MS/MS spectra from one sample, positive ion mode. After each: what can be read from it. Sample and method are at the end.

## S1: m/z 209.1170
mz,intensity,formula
107.085,4,C8H11+
111.043,40,C6H7O2+ (loss of C6H10O)
121.064,2,
121.101,4,C9H13+ (loss of C3H4O3)
123.044,2,
125.059,55,C7H9O2+ (loss of C5H8O)
129.054,3,C6H9O3+ (loss of C6H8)
131.085,2,
135.080,3,C9H11O+ (loss of C3H6O2)
135.116,3,C10H15+ (loss of C2H2O3)
145.101,3,C11H13+ (loss of CH2O2 + H2O)
149.060,2,C9H9O2+ (loss of C3H8O)
149.096,10,C10H13O+ (loss of C2H4O2)
151.074,2,
163.075,3,C10H11O2+ (loss of C2H6O)
163.111,9,C11H15O+ (loss of CH2O2)
167.070,2,
167.086,2,
167.106,8,C10H15O2+ (loss of C2H2O)
177.091,4,C11H13O2+ (loss of CH4O)
181.101,5,
181.122,5,C11H17O2+ (loss of CO)
191.106,11,C12H15O2+ (loss of H2O)
191.141,2,
194.109,3,
209.117,100,precursor
Interpretation: Ion formula C12H17O3+; adduct and structure open. RT 4.5 min.

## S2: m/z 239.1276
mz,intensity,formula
89.059,17,C4H9O2+
97.064,4,
123.044,3,
125.059,10,C7H9O2+
133.086,11,C6H13O3+
133.100,4,C10H13+
137.059,5,C8H9O2+
143.070,3,
151.111,3,
157.101,4,
161.095,10,C11H13O+ (loss of C2H6O3)
165.090,3,
175.111,17,C12H15O+ (loss of CH2O2 + H2O)
179.069,5,C10H11O3+ (loss of C3H8O)
179.106,20,C11H15O2+ (loss of C2H4O2)
183.116,3,
185.095,6,C13H13O+ (loss of 3 H2O)
193.087,5,
193.102,4,
193.122,16,C12H17O2+ (loss of CH2O2)
195.116,3,
197.094,5,
197.119,3,
197.133,3,
203.106,45,C13H15O2+ (loss of 2 H2O)
211.074,5,
211.111,12,
211.148,5,
221.083,3,
221.116,100,C13H17O3+ (loss of H2O)
239.127,94,precursor
Interpretation: Ion C13H19O4+, likely [M+H]+ of C13H18O4; structure open. RT 4.5 min.

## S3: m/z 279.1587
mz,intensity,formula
111.044,2,
123.116,2,
125.059,2,
129.054,2,C6H9O3+
133.101,3,C10H13+
137.059,2,
163.075,3,C10H11O2+
173.132,3,C13H17+
177.090,3,C11H13O2+
187.147,3,C14H19+ (loss of C2H4O4)
195.137,8,C12H19O2+ (loss of C4H4O2)
197.131,2,C15H17+ (loss of CH6O4)
201.127,3,C14H17O+ (loss of C2H6O3)
215.143,5,C15H19O+ (loss of CH2O2 + H2O)
219.137,10,C14H19O2+ (loss of C2H4O2)
223.168,7,C14H23O2+ (loss of C2O2)
229.121,3,C15H17O2+ (loss of CH6O2)
233.153,12,C15H21O2+ (loss of CH2O2)
237.146,3,
243.137,4,C16H19O2+ (loss of 2 H2O)
247.132,15,C15H19O3+ (loss of CH4O)
251.163,56,C15H23O3+ (loss of CO)
261.148,58,C16H21O3+ (loss of H2O)
279.157,100,precursor
Interpretation: Best ion formula, uncertain: C16H23O4+. RT 6.0 min.

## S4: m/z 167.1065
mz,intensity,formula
79.054,5,C6H7+ (loss of C4H8O2)
93.069,10,C7H9+ (loss of C3H6O2)
97.064,5,C6H9O+ (loss of C4H6O)
105.069,6,C8H9+ (loss of C2H6O2)
107.049,3,
107.085,40,C8H11+ (loss of C2H4O2)
109.064,11,C7H9O+ (loss of C3H6O)
121.101,26,C9H13+ (loss of CH2O2)
125.096,7,C8H13O+ (loss of C2H2O)
131.085,20,C10H11+ (loss of 2 H2O)
139.111,33,C9H15O+ (loss of CO)
149.096,87,C10H13O+ (loss of H2O)
167.106,100,precursor
Interpretation: Ion formula C10H15O2+; adduct and structure open. RT 4.3 min.

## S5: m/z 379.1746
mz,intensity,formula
135.081,2,C9H11O+
177.090,2,C11H13O2+
189.091,3,
213.128,3,
215.107,3,
217.085,3,C13H13O3+
217.122,3,C14H17O2+
227.144,3,
241.123,2,
247.130,3,
255.137,3,C17H19O2+
269.151,4,C18H21O2+
271.170,3,
273.113,3,
273.146,4,C17H21O3+
279.138,2,C19H19O2+
283.131,4,C18H19O3+ (loss of C2H8O4)
287.128,3,C17H19O4+ (loss of C3H8O3)
287.160,4,
297.147,6,C19H21O3+ (loss of CH6O4)
301.108,3,
301.145,5,
315.123,3,
315.159,10,
317.169,3,
319.152,5,C18H23O5+ (loss of C2H4O2)
325.139,3,
333.167,11,C19H25O5+ (loss of CH2O2)
335.148,4,C18H23O6+ (loss of C2H4O)
343.152,9,C20H23O5+ (loss of 2 H2O)
347.110,2,
347.149,4,C19H23O6+ (loss of CH4O)
361.126,3,
361.165,17,C20H25O6+ (loss of H2O)
361.204,3,
379.173,100,precursor
Interpretation: Ion C20H27O7+, likely [M+H]+ of C20H26O7; structure open. RT 5.5 min.

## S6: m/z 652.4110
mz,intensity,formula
87.044,16,C4H7O2+
89.059,90,C4H9O2+
107.069,8,
130.085,3,
131.070,6,C6H11O3+
133.085,100,C6H13O3+
177.112,18,C8H17O4+
Interpretation: Level 3: C28H58O15 | [M+NH4]+ | HO-PEG14-OH or isomer | OCCOCCOCCOCCOCCOCCOCCOCCOCCOCCOCCOCCOCCOCCO. RT 4.3 min.

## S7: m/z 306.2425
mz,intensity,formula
69.069,1,C5H9+
81.069,2,C6H9+
83.085,1,C6H11+
84.044,1,C4H6NO+
88.039,1,C3H6NO2+
93.069,1,C7H9+
95.085,5,C7H11+
97.101,1,C7H13+
98.096,1,C6H12N+
100.039,1,C4H6NO2+
102.054,5,C4H8NO2+
107.085,2,C8H11+
109.101,7,C8H13+
119.085,1,C9H11+
121.101,2,C9H13+
123.116,4,C9H15+
135.116,3,C10H15+
137.132,1,C10H17+
142.086,1,C7H12NO2+
147.116,1,C11H15+
149.132,2,C11H17+
161.132,1,C12H17+
163.148,10,C12H19+
164.151,1,
170.117,5,C9H16NO2+
181.158,2,C12H21O+
196.133,1,C11H18NO2+
217.194,1,C16H25+ (loss of C3H7NO2)
219.210,1,C16H27+ (loss of C3H5NO2)
246.221,5,C17H28N+ (loss of C2H4O2)
247.224,1,
262.252,3,C18H32N+ (loss of CO2)
264.231,3,C17H30NO+ (loss of C2H2O)
265.235,1,
288.231,2,C19H30NO+ (loss of H2O)
306.242,100,precursor
Interpretation: Ion formula C19H32NO2+; adduct and structure open. RT 5.5 min.

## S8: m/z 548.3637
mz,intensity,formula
87.043,9,C4H7O2+
89.059,88,C4H9O2+
90.062,10,
107.070,8,C4H11O3+
131.069,5,C6H11O3+
133.085,100,C6H13O3+
134.089,17,
177.111,21,C8H17O4+
178.115,4,
Interpretation: Ion C24H54NO12+, likely [M+NH4]+ of C24H50O12; structure open. Class: Organooxygen compounds. RT 3.9 min.
Chance of each structure for C24H50O12 [M+NH4]+: CCOCCOCCOCCOCCOCCOCCOCCOCCOCCOCCOCCO (in silico) 13%; not listed 87%

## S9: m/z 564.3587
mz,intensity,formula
87.044,10,C4H7O2+
89.059,92,C4H9O2+
107.070,7,
131.070,5,C6H11O3+
133.085,100,C6H13O3+
177.112,23,C8H17O4+
Interpretation: [M+NH4]+ of C24H50O13. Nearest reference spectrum dodecaethylene glycol, OCCOCCOCCOCCOCCOCCOCCOCCOCCOCCOCCOCCO; the fit is partial, so an isomer is as likely. RT 4.0 min.

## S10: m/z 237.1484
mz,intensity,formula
109.064,1,C7H9O+
119.085,1,C9H11+
121.064,2,C8H9O+
121.101,1,C9H13+
123.080,3,C8H11O+
135.080,2,C9H11O+
135.116,1,C10H15+
137.059,1,C8H9O2+
139.075,1,C8H11O2+ (loss of C6H10O)
149.095,2,C10H13O+ (loss of C4H8O2)
151.075,1,C9H11O2+ (loss of C5H10O)
159.116,12,C12H15+ (loss of C2H6O3)
161.096,3,C11H13O+ (loss of C3H8O2)
163.075,4,C10H11O2+ (loss of C4H10O)
163.111,2,C11H15O+ (loss of C3H6O2)
173.132,2,C13H17+ (loss of CH2O2 + H2O)
177.090,4,C11H13O2+ (loss of C3H8O)
177.127,8,C12H17O+ (loss of C2H4O2)
179.106,1,C11H15O2+ (loss of C3H6O)
181.086,9,C10H13O3+ (loss of C4H8)
181.100,1,
181.122,1,C11H17O2+ (loss of C3H4O)
191.106,3,C12H15O2+ (loss of C2H6O)
191.143,2,C13H19O+ (loss of CH2O2)
195.115,2,
201.127,3,C14H17O+ (loss of 2 H2O)
205.085,1,
209.097,2,
209.131,3,
219.100,3,
219.137,13,C14H19O2+ (loss of H2O)
222.103,2,
237.147,100,precursor
Interpretation: Ion formula C14H21O3+; adduct and structure open. RT 5.4 min.

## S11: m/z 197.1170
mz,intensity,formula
105.069,3,C8H9+ (loss of C3H8O3)
109.064,2,
119.085,13,C9H11+ (loss of C2H6O3)
123.080,59,C8H11O+ (loss of C3H6O2)
137.096,29,C9H13O+ (loss of C2H4O2)
147.080,11,C10H11O+ (loss of CH6O2)
165.090,73,C10H13O2+ (loss of CH4O)
179.106,10,C11H15O2+ (loss of H2O)
183.101,3,C10H15O3+ (loss of CH2)
185.038,2,
187.054,3,
191.049,3,
197.117,100,precursor
Interpretation: Ion formula C11H17O3+; adduct and structure open. RT 5.6 min.

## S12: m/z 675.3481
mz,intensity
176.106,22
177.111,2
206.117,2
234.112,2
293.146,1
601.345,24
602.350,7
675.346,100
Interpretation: Unknown. RT 4.9 min.

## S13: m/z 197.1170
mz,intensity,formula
107.085,5,C8H11+ (loss of C3H6O3)
133.101,5,C10H13+ (loss of CH2O2 + H2O)
135.116,23,C10H15+ (loss of CH2O3)
151.111,2,C10H15O+ (loss of CH2O2)
161.096,10,C11H13O+ (loss of 2 H2O)
179.106,56,C11H15O2+ (loss of H2O)
197.117,100,precursor
Interpretation: Neutral formula C11H16O3 ([M+H]+); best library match Loliolide, SMILES CC1(C)CC(O)CC2(C)OC(=O)C=C12. (Benzofurans). RT 4.3 min.

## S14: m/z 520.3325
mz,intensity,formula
87.044,7,C4H7O2+
89.059,90,C4H9O2+ (piece *CCOCCO)
107.070,7,
131.070,5,C6H11O3+
133.085,100,C6H13O3+ (piece *CCOCCOCCO)
177.111,23,C8H17O4+ (piece *CCOCCOCCOCCO)
Interpretation: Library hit: undecaethylene glycol; C22H46O12; [M+NH4]+; OCCOCCOCCOCCOCCOCCOCCOCCOCCOCCOCCO. RT 3.8 min.

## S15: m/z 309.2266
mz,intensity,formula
57.034,5,C3H5O+
59.049,100,C3H7O+
99.080,4,C6H11O+
101.095,4,
117.090,72,C6H13O2+
155.070,7,C8H11O3+
163.075,5,
175.132,10,C9H19O3+
203.106,4,
217.121,3,
231.100,3,
245.117,6,
245.152,4,
249.108,7,
263.123,5,
273.108,4,
273.148,4,
277.103,3,
277.154,5,
281.154,4,
291.118,6,
291.159,6,
Interpretation: Ion C15H33O6+, likely [M+H]+ of C15H32O6; structure open. Class: Organooxygen compounds. RT 5.0 min.
Chance of each structure for C15H32O6 [M+H]+: PPG (5), CC(O)COC(C)COC(C)COC(C)COC(C)CO 30%; CC(O)COCC(C)OC(C)COCC(C)OC(C)CO 4%; CC(O)COC(C)COCC(C)OCC(C)OCC(C)O 4%; not listed 62%

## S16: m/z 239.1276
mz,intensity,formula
89.059,3,C4H9O2+
101.023,1,C4H5O3+
111.043,1,C6H7O2+
112.051,1,
121.101,2,C9H13+
123.079,1,C8H11O+
133.086,2,C6H13O3+
137.059,1,C8H9O2+
137.096,1,C9H13O+
139.075,2,C8H11O2+
147.116,1,C11H15+ (loss of C2H4O4)
151.110,1,C10H15O+ (loss of C3H4O3)
157.100,1,C12H13+ (loss of CH6O4)
161.095,1,C11H13O+ (loss of C2H6O3)
165.090,1,C10H13O2+ (loss of C3H6O2)
175.111,2,C12H15O+ (loss of CH2O2 + H2O)
179.070,1,C10H11O3+ (loss of C3H8O)
179.106,2,C11H15O2+ (loss of C2H4O2)
183.115,1,
185.096,1,C13H13O+ (loss of 3 H2O)
193.086,1,
193.122,3,C12H17O2+ (loss of CH2O2)
195.117,1,
197.081,4,C10H13O4+ (loss of C3H6)
197.096,1,
197.131,1,
203.106,3,C13H15O2+ (loss of 2 H2O)
211.074,1,
211.111,2,
211.148,1,
221.116,4,C13H17O3+ (loss of H2O)
239.126,100,precursor
Interpretation: Ion C13H19O4+, likely [M+H]+ of C13H18O4; structure open. RT 4.8 min.

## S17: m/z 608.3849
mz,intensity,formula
87.044,14,C4H7O2+
89.059,100,C4H9O2+
107.070,7,
130.086,4,
131.070,6,
133.085,99,C6H13O3+
177.112,19,C8H17O4+
Interpretation: Formula C26H54O14, ion [M+NH4]+. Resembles HO-PEG13-OH (OCCOCCOCCOCCOCCOCCOCCOCCOCCOCCOCCOCCOCCO) but not peak for peak; possibly an isomer. RT 4.2 min.

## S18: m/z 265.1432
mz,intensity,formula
113.059,2,
123.080,4,C8H11O+
135.043,6,C8H7O2+
135.080,3,C9H11O+
137.095,2,
143.070,2,C7H11O3+
149.059,22,C9H9O2+
149.096,2,
151.075,4,C9H11O2+
153.091,4,C9H13O2+
159.116,2,C12H15+
163.075,3,C10H11O2+
165.090,3,C10H13O2+
173.132,3,C13H17+ (loss of C2H4O4)
177.090,2,
177.126,2,
183.116,3,C14H15+ (loss of CH6O4)
187.111,3,C13H15O+ (loss of C2H6O3)
191.069,3,C11H11O3+ (loss of C4H10O)
191.106,3,C12H15O2+ (loss of C3H6O2)
191.142,2,
201.126,11,C14H17O+ (loss of CH2O2 + H2O)
205.042,4,
205.084,3,C12H13O3+ (loss of C3H8O)
205.121,9,C13H17O2+ (loss of C2H4O2)
211.111,3,C15H15O+ (loss of 3 H2O)
219.099,3,
219.137,17,C14H19O2+ (loss of CH2O2)
223.133,5,C13H19O3+ (loss of C2H2O)
229.121,18,C15H17O2+ (loss of 2 H2O)
233.037,2,
237.127,3,
237.147,32,C14H21O3+ (loss of CO)
247.132,59,C15H19O3+ (loss of H2O)
248.073,3,
265.141,100,precursor
Interpretation: Ion C15H21O4+, likely [M+H]+ of C15H20O4; structure open. RT 5.0 min.

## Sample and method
Source given for the study: environmental samples
MS platform: LTQ Orbitrap Elite
Material: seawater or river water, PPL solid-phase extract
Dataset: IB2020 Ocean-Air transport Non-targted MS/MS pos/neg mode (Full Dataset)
